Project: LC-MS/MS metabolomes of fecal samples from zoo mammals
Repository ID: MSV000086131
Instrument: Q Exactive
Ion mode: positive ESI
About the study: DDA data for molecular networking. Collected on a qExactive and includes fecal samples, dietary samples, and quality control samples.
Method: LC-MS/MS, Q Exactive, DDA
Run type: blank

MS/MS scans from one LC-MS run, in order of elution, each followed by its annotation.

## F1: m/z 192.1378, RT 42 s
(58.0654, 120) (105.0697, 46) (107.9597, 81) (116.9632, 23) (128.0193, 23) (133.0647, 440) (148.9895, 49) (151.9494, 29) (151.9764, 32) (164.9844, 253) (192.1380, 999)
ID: Ion formula C12H18NO+; adduct and structure open.
Ranked candidates for C12H18NO [M]+: (4-acetylphenyl)methyl-trimethylazanium, CC(=O)c1ccc(C[N+](C)(C)C)cc1 21% | other 79%
Annotated peaks: 58.0654 C3H8N+ (C9H10O lost) | 105.0697 C8H9+ (C4H9NO lost) | 133.0647 C9H9O+ (C3H9N lost) | 192.1380 C12H18NO+ precursor

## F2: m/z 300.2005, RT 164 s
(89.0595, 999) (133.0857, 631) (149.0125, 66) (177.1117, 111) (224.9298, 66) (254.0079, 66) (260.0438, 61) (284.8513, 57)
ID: C12H26O7, seen as [M+NH4]+; assigned to Hexaethylene glycol, OCCOCCOCCOCCOCCOCCO.
Ranked candidates for C12H26O7 [M+NH4]+: Hexaethylene glycol, OCCOCCOCCOCCOCCOCCO 91% | other 9%
Annotated peaks: 89.0595 C4H9O2+ (*CCOCCO) | 133.0857 C6H13O3+ (*CCOCCOCCO)

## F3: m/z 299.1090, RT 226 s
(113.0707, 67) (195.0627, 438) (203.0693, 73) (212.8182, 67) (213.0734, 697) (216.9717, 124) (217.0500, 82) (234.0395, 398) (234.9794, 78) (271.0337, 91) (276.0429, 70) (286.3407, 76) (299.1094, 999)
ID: Ion C12H20NaO7+, likely [M+Na]+ of C12H20O7; structure open.
Annotated peaks: 195.0627 C8H12NaO4+ (C4H8O3 lost) | 203.0693 C12H11O3+ (H9NaO4 lost) | 213.0734 C8H14NaO5+ (C4H6O2 lost) | 299.1094 C12H20NaO7+ precursor

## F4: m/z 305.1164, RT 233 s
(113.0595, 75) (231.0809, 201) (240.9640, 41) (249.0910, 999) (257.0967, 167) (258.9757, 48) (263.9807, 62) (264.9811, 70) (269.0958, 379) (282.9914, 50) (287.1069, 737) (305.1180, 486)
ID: The ion is best explained as C20H17O3+.
Annotated peaks: 113.0595 C6H9O2+ (C14H8O lost) | 231.0809 C17H11O+ (C3H6O2 lost) | 249.0910 C17H13O2+ (C3H4O lost) | 257.0967 C19H13O+ (CH4O2 lost) | 269.0958 C20H13O+ (2 H2O lost) | 287.1069 C20H15O2+ (H2O lost) | 305.1180 C20H17O3+ precursor

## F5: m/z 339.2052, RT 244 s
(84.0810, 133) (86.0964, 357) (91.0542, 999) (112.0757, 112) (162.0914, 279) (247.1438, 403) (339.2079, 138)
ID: Ion formula C21H27N2O2+; adduct and structure open.
Annotated peaks: 84.0810 C5H10N+ | 86.0964 C5H12N+ | 91.0542 C7H7+ | 112.0757 C6H10NO+ | 162.0914 C10H12NO+ (C11H15NO lost) | 247.1438 C14H19N2O2+ (C7H8 lost) | 339.2079 C21H27N2O2+ precursor

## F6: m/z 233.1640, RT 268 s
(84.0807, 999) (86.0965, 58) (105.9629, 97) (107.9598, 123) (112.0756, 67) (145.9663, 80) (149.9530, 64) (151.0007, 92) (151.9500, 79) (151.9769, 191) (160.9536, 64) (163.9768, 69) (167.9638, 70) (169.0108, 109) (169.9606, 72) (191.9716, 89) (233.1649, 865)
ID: Ion C14H21N2O+, likely [M+H]+ of C14H20N2O; structure open.
Ranked candidates for C14H20N2O [M+H]+: Cc1cccc(C)c1NC(=O)CN(C)C1CC1 (in silico) 10% | other 90%
Annotated peaks: 84.0807 C5H10N+ (C9H11NO lost) | 86.0965 C5H12N+ (C9H9NO lost) | 112.0756 C6H10NO+ (C8H11N lost) | 233.1649 C14H21N2O+ precursor

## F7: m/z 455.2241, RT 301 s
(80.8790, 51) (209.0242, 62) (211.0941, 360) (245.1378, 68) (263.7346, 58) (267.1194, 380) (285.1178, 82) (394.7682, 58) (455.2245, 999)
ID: Ion C21H36NaO9+, likely [M+Na]+ of C21H36O9; structure open.
Annotated peaks: 211.0941 C9H16NaO4+ | 245.1378 C12H21O5+ | 267.1194 C12H20NaO5+ (C9H16O4 lost) | 285.1178 C10H21O9+ (C11H15Na lost) | 455.2245 C21H36NaO9+ precursor

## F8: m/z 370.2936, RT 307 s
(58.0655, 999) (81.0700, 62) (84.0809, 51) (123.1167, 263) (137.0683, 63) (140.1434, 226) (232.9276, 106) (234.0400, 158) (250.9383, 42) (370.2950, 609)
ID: Ion formula C21H40NO4+; adduct and structure open.
Annotated peaks: 58.0655 C3H8N+ | 81.0700 C6H9+ | 84.0809 C5H10N+ | 123.1167 C9H15+ | 140.1434 C9H18N+ | 370.2950 C21H40NO4+ precursor

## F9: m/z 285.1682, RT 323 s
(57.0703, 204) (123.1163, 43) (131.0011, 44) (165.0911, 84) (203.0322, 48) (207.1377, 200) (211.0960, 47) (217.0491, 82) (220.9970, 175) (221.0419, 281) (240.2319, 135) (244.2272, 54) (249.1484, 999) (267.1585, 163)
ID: Ion C15H25O5+, likely [M+H]+ of C15H24O5; structure open.
Annotated peaks: 57.0703 C4H9+ | 123.1163 C9H15+ (C6H10O5 lost) | 165.0911 C10H13O2+ (C5H12O3 lost) | 207.1377 C13H19O2+ (C2H6O3 lost) | 211.0960 C11H15O4+ (C4H10O lost) | 249.1484 C15H21O3+ (2 H2O lost) | 267.1585 C15H23O4+ (H2O lost)

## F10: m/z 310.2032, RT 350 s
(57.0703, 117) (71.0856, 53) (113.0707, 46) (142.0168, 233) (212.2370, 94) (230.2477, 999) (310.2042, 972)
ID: Ion C14H32NO4S+, likely [M+H]+ of C14H31NO4S; structure open.
Annotated peaks: 57.0703 C4H9+ | 71.0856 C5H11+ | 142.0168 C2H8NO4S+ (C12H24 lost) | 212.2370 C14H30N+ (H2O4S lost) | 230.2477 C14H32NO+ (SO3 lost) | 310.2042 C14H32NO4S+ precursor

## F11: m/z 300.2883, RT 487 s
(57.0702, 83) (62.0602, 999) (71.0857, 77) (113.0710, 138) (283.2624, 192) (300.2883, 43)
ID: Palmitoylethanolamide, C18H37NO2, [M+H]+, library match (level 2). SMILES CCCCCCCCCCCCCCCC(=O)NCCO Chain, branch and double-bond positions are not determined.
Annotated peaks: 57.0702 C4H9+ | 62.0602 C2H8NO+ | 71.0857 C5H11+ | 283.2624 C18H35O2+ (NH3 lost) | 300.2883 C18H38NO2+ precursor

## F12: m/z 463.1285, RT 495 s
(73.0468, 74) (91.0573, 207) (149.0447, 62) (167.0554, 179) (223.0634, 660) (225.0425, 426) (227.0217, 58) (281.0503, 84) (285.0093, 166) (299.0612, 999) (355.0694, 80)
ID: Ion formula probably C23H22F3N2O3S+.
Annotated peaks: 91.0573 C4H11S+ | 299.0612 C16H13NO3S+• | 355.0694 C19H10F3N2O2+ (C4H12OS lost)
